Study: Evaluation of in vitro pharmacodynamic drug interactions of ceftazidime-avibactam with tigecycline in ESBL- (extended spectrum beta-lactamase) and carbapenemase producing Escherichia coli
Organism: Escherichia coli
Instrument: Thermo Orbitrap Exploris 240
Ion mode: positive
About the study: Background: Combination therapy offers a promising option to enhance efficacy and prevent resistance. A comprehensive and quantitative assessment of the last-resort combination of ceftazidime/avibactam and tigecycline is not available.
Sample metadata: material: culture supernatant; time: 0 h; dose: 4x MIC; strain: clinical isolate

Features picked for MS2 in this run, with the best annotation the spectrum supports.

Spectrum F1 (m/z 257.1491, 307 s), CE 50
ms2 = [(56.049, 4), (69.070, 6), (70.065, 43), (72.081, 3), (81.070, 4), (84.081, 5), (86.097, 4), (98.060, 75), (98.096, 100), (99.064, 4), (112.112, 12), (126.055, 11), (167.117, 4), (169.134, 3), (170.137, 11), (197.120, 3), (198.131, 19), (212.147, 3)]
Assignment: Ion formula C12H21N2O4+; adduct and structure open.
Candidates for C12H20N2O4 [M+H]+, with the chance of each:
CCC(C)C(NC(=O)C1CCCN1C=O)C(=O)O (in silico), p=6%
CC(C)CC(NC(=O)C1CCCN1C=O)C(=O)O (in silico), p=4%
none of these, p=90%
Annotated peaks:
m/z 69.070 C5H9+
m/z 70.065 C4H8N+
m/z 84.081 C5H10N+
m/z 86.097 C5H12N+
m/z 98.060 C5H8NO+
m/z 98.096 C6H12N+
m/z 112.112 C7H14N+
m/z 126.055 C6H8NO2+

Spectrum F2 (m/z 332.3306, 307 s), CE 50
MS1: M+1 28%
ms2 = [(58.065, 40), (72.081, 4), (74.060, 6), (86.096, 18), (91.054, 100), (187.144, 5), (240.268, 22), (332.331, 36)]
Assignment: Ion formula C23H42N+; adduct and structure open.
Annotated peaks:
m/z 58.065 C3H8N+
m/z 86.096 C5H12N+
m/z 91.054 C7H7+
m/z 240.268 C16H34N+ (C7H8 lost)
m/z 332.331 C23H42N+ (precursor)

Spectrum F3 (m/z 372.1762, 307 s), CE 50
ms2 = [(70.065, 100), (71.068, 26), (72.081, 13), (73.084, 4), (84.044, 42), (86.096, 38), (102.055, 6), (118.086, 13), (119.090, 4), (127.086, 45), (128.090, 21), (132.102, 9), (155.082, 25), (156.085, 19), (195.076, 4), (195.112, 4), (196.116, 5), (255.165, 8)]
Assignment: Ion formula C16H26N3O7+; adduct and structure open.
Annotated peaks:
m/z 70.065 C4H8N+
m/z 72.081 C4H10N+
m/z 84.044 C4H6NO+
m/z 86.096 C5H12N+
m/z 102.055 C4H8NO2+
m/z 118.086 C5H12NO2+
m/z 127.086 C6H11N2O+
m/z 132.102 C6H14NO2+
m/z 155.082 C7H11N2O2+
m/z 195.112 C10H15N2O2+

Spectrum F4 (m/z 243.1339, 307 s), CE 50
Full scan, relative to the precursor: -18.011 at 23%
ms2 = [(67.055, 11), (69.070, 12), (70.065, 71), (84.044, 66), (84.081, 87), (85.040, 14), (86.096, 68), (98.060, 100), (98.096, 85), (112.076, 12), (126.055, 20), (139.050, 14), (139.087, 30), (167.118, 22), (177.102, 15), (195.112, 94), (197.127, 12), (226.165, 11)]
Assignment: Ion formula C11H19N2O4+; adduct and structure open. Possibly formed in the source.
Annotated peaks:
m/z 67.055 C5H7+
m/z 69.070 C5H9+
m/z 70.065 C4H8N+
m/z 84.044 C4H6NO+
m/z 84.081 C5H10N+
m/z 85.040 C3H5N2O+
m/z 86.096 C5H12N+
m/z 98.060 C5H8NO+
m/z 98.096 C6H12N+
m/z 112.076 C6H10NO+
m/z 126.055 C6H8NO2+
m/z 139.050 C6H7N2O2+
m/z 139.087 C7H11N2O+
m/z 167.118 C9H15N2O+ (C2H4O3 lost)
m/z 177.102 C10H13N2O+ (CH6O3 lost)
m/z 195.112 C10H15N2O2+ (CH4O2 lost)

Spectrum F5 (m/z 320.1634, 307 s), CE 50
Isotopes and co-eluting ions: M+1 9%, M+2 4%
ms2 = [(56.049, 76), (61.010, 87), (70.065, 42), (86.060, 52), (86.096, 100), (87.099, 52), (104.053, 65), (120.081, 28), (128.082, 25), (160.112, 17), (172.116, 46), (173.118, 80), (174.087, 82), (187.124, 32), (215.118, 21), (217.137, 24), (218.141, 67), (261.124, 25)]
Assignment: Ion C13H26N3O4S+, likely [M+H]+ of C13H25N3O4S; structure open.
Annotated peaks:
m/z 56.049 C3H6N+
m/z 61.010 C2H5S+
m/z 70.065 C4H8N+
m/z 86.060 C4H8NO+
m/z 86.096 C5H12N+
m/z 104.053 C4H10NS+
m/z 120.081 C8H10N+
m/z 128.082 C5H10N3O+
m/z 160.112 C11H14N+
m/z 172.116 C9H18NS+
m/z 174.087 C6H12N3O3+
m/z 187.124 C12H15N2+
m/z 215.118 C13H15N2O+
m/z 217.137 C10H21N2OS+
m/z 218.141 C13H18N2O+•

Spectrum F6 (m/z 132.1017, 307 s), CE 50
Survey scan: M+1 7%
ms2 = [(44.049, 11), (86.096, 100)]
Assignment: [M+H]+ of C6H13NO2. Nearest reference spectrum Leucine, CC(C)CC(N)C(=O)O; the fit is partial, so an isomer is as likely. Alternative with the same formula: Norleucine (CCCCC(N)C(=O)O).
Annotated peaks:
m/z 44.049 C2H6N+ (C4H8O2 lost)
m/z 86.096 C5H12N+ (CH2O2 lost)

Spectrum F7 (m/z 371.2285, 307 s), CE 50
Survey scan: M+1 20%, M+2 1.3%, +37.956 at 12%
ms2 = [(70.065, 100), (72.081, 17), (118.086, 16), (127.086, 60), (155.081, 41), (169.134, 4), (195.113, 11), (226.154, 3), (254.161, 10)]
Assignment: Ion C17H31N4O5+, likely [M+H]+ of C17H30N4O5; structure open.
Candidates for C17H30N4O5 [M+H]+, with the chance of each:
CC(C)C(NC(=O)C(NC(=O)C1CCCN1C(=O)CN)C(C)C)C(=O)O (in silico), p=22%
none of these, p=78%
Annotated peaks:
m/z 70.065 C4H8N+
m/z 72.081 C4H10N+
m/z 118.086 C5H12NO2+
m/z 127.086 C6H11N2O+
m/z 155.081 C7H11N2O2+
m/z 195.113 C10H15N2O2+

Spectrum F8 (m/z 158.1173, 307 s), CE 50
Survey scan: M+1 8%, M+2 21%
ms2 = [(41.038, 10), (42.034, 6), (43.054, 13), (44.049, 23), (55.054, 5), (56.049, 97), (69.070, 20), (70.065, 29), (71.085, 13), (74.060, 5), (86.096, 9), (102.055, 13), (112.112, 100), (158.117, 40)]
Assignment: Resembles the [M+H]+ spectrum of tert-leucine (CC(C)(C)C(N)C(=O)O, m/z 132.1019); the precursor differs by +C2H2. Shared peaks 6, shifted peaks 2. Likely C8H15NO2, observed as [M+H]+. Most simply C2H2 more (two carbons and a double bond), position undetermined. Treat the relationship as a lead only.
Annotated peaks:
m/z 41.038 C3H5+
m/z 42.034 C2H4N+
m/z 44.049 C2H6N+
m/z 56.049 C3H6N+
m/z 69.070 C5H9+ (C3H7NO2 lost)
m/z 70.065 C4H8N+ (C4H8O2 lost)
m/z 86.096 C5H12N+ (C3H4O2 lost)
m/z 112.112 C7H14N+ (CH2O2 lost)
m/z 158.117 C8H16NO2+ (precursor)

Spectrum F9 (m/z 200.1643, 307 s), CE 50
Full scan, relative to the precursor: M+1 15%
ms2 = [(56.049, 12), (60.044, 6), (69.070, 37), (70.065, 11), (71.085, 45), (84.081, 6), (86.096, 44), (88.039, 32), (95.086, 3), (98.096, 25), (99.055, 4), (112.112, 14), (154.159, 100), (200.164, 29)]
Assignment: Ion C11H22NO2+, likely [M+H]+ of C11H21NO2; structure open.
Annotated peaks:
m/z 56.049 C3H6N+
m/z 60.044 C2H6NO+
m/z 69.070 C5H9+
m/z 70.065 C4H8N+
m/z 71.085 C5H11+
m/z 84.081 C5H10N+
m/z 86.096 C5H12N+
m/z 88.039 C3H6NO2+
m/z 98.096 C6H12N+
m/z 112.112 C7H14N+ (C4H8O2 lost)
m/z 154.159 C10H20N+ (CH2O2 lost)
m/z 200.164 C11H22NO2+ (precursor)

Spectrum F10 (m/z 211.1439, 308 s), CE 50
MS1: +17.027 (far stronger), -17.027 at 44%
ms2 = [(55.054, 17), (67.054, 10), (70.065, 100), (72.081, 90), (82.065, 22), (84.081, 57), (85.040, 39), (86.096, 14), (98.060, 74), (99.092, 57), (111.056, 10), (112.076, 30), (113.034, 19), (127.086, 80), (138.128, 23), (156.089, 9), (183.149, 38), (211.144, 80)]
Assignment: Ion C11H19N2O2+, likely [M+H]+ of C11H18N2O2; structure open.
Annotated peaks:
m/z 55.054 C4H7+
m/z 67.054 C5H7+
m/z 70.065 C4H8N+
m/z 72.081 C4H10N+
m/z 82.065 C5H8N+
m/z 84.081 C5H10N+
m/z 85.040 C3H5N2O+
m/z 86.096 C5H12N+
m/z 98.060 C5H8NO+
m/z 99.092 C5H11N2+
m/z 111.056 C5H7N2O+
m/z 112.076 C6H10NO+ (C5H9NO lost)
m/z 113.034 C4H5N2O2+ (C7H14 lost)
m/z 127.086 C6H11N2O+ (C5H8O lost)
m/z 138.128 C9H16N+ (C2H3NO2 lost)
m/z 183.149 C10H19N2O+ (CO lost)
m/z 211.144 C11H19N2O2+ (precursor)

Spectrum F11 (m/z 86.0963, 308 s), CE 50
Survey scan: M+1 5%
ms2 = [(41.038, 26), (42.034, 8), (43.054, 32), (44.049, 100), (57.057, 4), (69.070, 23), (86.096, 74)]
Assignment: Ion formula C5H12N+; adduct and structure open. Possibly formed in the source.
Annotated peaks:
m/z 41.038 C3H5+ (C2H7N lost)
m/z 42.034 C2H4N+ (C3H8 lost)
m/z 43.054 C3H7+ (C2H5N lost)
m/z 44.049 C2H6N+ (C3H6 lost)
m/z 69.070 C5H9+ (NH3 lost)
m/z 86.096 C5H12N+ (precursor)

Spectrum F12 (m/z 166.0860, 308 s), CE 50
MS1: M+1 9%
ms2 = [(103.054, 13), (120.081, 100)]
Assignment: Neutral formula C9H11NO2 ([M+H]+); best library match Phenylalanine, SMILES NC(Cc1ccccc1)C(=O)O.
Annotated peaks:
m/z 103.054 C8H7+ (CH5NO2 lost)
m/z 120.081 C8H10N+ (CH2O2 lost)

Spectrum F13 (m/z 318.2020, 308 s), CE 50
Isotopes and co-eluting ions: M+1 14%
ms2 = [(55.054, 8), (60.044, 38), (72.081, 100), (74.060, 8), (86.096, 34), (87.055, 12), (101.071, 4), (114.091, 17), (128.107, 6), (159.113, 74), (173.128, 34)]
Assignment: Ion C14H28N3O5+, likely [M+H]+ of C14H27N3O5; structure open. Likely class: Carboxylic acids and derivatives.
Candidates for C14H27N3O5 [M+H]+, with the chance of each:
Ser-Val-Leu, CC(C)CC(NC(=O)C(NC(=O)C(N)CO)C(C)C)C(=O)O, p=12%
Ser-Leu-Val, CC(C)CC(NC(=O)C(N)CO)C(=O)NC(C(=O)O)C(C)C, p=6%
Ser-Val-Ile, CCC(C)C(NC(=O)C(NC(=O)C(N)CO)C(C)C)C(=O)O, p=4%
none of these, p=78%
Annotated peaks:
m/z 55.054 C4H7+
m/z 60.044 C2H6NO+
m/z 72.081 C4H10N+
m/z 74.060 C3H8NO+
m/z 86.096 C5H12N+
m/z 87.055 C3H7N2O+
m/z 101.071 C4H9N2O+
m/z 114.091 C6H12NO+
m/z 128.107 C7H14NO+
m/z 159.113 C7H15N2O2+
m/z 173.128 C8H17N2O2+

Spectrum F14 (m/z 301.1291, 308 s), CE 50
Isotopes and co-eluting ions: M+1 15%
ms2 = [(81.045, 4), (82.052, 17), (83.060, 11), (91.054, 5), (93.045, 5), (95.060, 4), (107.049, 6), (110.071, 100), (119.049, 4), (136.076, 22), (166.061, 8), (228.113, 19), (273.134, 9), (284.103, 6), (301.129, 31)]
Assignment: Ion C15H17N4O3+, likely [M+H]+ of C15H16N4O3; structure open. Likely class: Carboxylic acids and derivatives.
Candidates, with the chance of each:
O=C1NC(Cc2cnc[nH]2)C(=O)NC1Cc1ccc(O)cc1 as [M+H]+ (in silico), p=19%
YH dipeptide, NC(Cc1ccc(O)cc1)C(=O)NC(Cc1cnc[nH]1)C(=O)O as [M+H-H2O]+, p=5%
none of these, p=76%
Annotated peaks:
m/z 81.045 C4H5N2+
m/z 83.060 C4H7N2+
m/z 91.054 C7H7+
m/z 93.045 C5H5N2+
m/z 107.049 C7H7O+
m/z 110.071 C5H8N3+
m/z 119.049 C8H7O+
m/z 136.076 C8H10NO+
m/z 166.061 C7H8N3O2+
m/z 228.113 C13H14N3O+ (C2H3NO2 lost)
m/z 273.134 C14H17N4O2+ (CO lost)
m/z 284.103 C15H14N3O3+ (NH3 lost)
m/z 301.129 C15H17N4O3+ (precursor)

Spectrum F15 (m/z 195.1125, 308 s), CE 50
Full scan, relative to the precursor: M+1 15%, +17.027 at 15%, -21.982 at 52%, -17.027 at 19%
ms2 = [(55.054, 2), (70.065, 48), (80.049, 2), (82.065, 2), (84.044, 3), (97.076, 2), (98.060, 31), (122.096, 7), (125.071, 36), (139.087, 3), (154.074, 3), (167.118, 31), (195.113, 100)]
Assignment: Ion formula C10H15N2O2+; adduct and structure open. Likely class: Carboxylic acids and derivatives.
Annotated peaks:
m/z 70.065 C4H8N+
m/z 84.044 C4H6NO+
m/z 97.076 C5H9N2+ (C5H6O2 lost)
m/z 98.060 C5H8NO+ (C5H7NO lost)
m/z 122.096 C8H12N+ (C2H3NO2 lost)
m/z 125.071 C6H9N2O+ (C4H6O lost)
m/z 139.087 C7H11N2O+ (C3H4O lost)
m/z 167.118 C9H15N2O+ (CO lost)
m/z 195.113 C10H15N2O2+ (precursor)

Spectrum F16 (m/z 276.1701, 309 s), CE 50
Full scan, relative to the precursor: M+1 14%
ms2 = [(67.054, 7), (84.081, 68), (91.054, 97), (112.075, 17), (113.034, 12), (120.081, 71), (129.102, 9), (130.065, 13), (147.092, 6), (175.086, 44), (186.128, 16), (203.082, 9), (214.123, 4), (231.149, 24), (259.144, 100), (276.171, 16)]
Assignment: Ion formula C15H22N3O2+; adduct and structure open.
Annotated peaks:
m/z 67.054 C5H7+
m/z 84.081 C5H10N+
m/z 91.054 C7H7+
m/z 112.075 C6H10NO+
m/z 113.034 C4H5N2O2+
m/z 120.081 C8H10N+
m/z 129.102 C6H13N2O+
m/z 130.065 C9H8N+
m/z 147.092 C9H11N2+
m/z 175.086 C10H11N2O+
m/z 186.128 C13H16N+ (C2H6N2O2 lost)
m/z 203.082 C11H11N2O2+ (C4H11N lost)
m/z 214.123 C14H16NO+ (CH6N2O lost)
m/z 231.149 C14H19N2O+ (CH3NO lost)
m/z 259.144 C15H19N2O2+ (NH3 lost)
m/z 276.171 C15H22N3O2+ (precursor)

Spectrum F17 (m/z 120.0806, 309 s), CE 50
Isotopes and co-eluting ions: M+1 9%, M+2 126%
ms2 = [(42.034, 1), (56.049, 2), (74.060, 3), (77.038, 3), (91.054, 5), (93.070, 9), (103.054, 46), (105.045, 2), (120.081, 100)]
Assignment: Ion formula C8H10N+; adduct and structure open. Possibly formed in the source.
Annotated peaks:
m/z 56.049 C3H6N+ (C5H4 lost)
m/z 77.038 C6H5+ (C2H5N lost)
m/z 91.054 C7H7+ (CH3N lost)
m/z 93.070 C7H9+ (HCN lost)
m/z 103.054 C8H7+ (NH3 lost)
m/z 120.081 C8H10N+ (precursor)

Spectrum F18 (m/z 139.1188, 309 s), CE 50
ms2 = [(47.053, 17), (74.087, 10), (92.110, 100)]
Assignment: No confident match or formula.

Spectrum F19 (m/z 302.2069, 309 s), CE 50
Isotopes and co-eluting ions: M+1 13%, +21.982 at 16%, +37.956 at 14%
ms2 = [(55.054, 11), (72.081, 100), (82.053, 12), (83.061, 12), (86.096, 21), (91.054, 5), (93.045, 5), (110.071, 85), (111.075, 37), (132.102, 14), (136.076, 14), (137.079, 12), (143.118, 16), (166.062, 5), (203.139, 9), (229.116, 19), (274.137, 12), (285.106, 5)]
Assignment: Ion C14H28N3O4+, likely [M+H]+ of C14H27N3O4; structure open.
Candidates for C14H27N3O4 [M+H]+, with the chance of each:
Val-Ala-Ile, CCC(C)C(NC(=O)C(C)NC(=O)C(N)C(C)C)C(=O)O, p=22%
Val-Ala-Leu, CC(C)CC(NC(=O)C(C)NC(=O)C(N)C(C)C)C(=O)O, p=11%
none of these, p=67%
Annotated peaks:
m/z 55.054 C4H7+
m/z 72.081 C4H10N+
m/z 83.061 C4H7N2+
m/z 86.096 C5H12N+
m/z 91.054 C7H7+
m/z 93.045 C5H5N2+
m/z 110.071 C5H8N3+
m/z 132.102 C6H14NO2+
m/z 136.076 C8H10NO+
m/z 143.118 C7H15N2O+
m/z 166.062 C7H8N3O2+
m/z 203.139 C9H19N2O3+ (C5H9NO lost)

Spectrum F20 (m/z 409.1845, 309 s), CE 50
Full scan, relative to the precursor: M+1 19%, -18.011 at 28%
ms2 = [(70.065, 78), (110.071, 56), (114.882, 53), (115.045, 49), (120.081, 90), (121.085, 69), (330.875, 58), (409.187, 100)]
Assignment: Ion C17H30KN4O5+, likely [M+K]+ of C17H30N4O5; structure open. This ion alone may not settle the call.
Annotated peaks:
m/z 70.065 C4H8N+
m/z 110.071 C5H8N3+
m/z 120.081 C8H10N+
m/z 409.187 C17H30KN4O5+ (precursor)
